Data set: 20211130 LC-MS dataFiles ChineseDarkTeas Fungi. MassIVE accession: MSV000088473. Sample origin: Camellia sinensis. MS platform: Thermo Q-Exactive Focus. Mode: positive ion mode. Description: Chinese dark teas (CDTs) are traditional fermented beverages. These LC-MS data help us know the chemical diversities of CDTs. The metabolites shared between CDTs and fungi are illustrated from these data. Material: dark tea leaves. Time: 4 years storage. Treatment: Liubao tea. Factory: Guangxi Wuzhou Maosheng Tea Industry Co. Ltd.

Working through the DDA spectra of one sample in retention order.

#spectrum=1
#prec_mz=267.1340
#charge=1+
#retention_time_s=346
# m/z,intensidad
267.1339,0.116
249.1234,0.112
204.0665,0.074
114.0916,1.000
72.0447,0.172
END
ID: Likely formula C13H18N2O4 ([M+H]+, ion C13H19N2O4+). (p = 1.00).
Assigned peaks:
  267.1339: C13H19N2O4+ precursor
  249.1234: C13H17N2O3+ (loss of H2O)
  204.0665: C11H10NO3+ (loss of C2H9NO)
  114.0916: C6H12NO+
  72.0447: C3H6NO+

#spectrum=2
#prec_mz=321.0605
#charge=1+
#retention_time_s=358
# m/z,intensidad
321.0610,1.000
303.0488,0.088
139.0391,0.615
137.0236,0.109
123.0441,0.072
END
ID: Ion formula C15H13O8+; adduct and structure open. (p = 1.00).
Structure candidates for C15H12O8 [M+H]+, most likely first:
  30% Dihydromyricetin, O=C1c2c(O)cc(O)cc2OC(c2cc(O)c(O)c(O)c2)C1O
  4% Amaronol A, O=C1c2c(O)cc(O)cc2OC1(O)Cc1cc(O)c(O)c(O)c1
  3% fuzhuanin A, O=C(O)c1cc(C2Oc3cc(O)cc(O)c3CC2O)cc(=O)o1
  3% O=c1cc(C2Oc3cc(O)cc(O)c3CC2O)cc(O)c(=O)o1
  60% not listed
Assigned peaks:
  321.0610: C15H13O8+ precursor
  139.0391: C7H7O3+
  137.0236: C7H5O3+
  123.0441: C7H7O2+

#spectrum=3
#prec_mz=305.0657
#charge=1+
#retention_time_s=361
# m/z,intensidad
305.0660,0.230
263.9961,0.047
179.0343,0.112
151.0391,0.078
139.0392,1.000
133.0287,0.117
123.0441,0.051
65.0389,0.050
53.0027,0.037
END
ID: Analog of teadenol A (C=C1C=C(C(=O)O)OC2Cc3c(O)cc(O)cc3OC12); mass difference +27.9949, +CO. (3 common, 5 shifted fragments) Formula C15H12O7, [M+H]+. Treat the relationship as a lead only.
Assigned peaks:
  305.0660: C15H13O7+ precursor
  179.0343: C9H7O4+
  151.0391: C8H7O3+
  139.0392: C7H7O3+
  133.0287: C8H5O2+
  123.0441: C7H7O2+
  65.0389: C5H5+
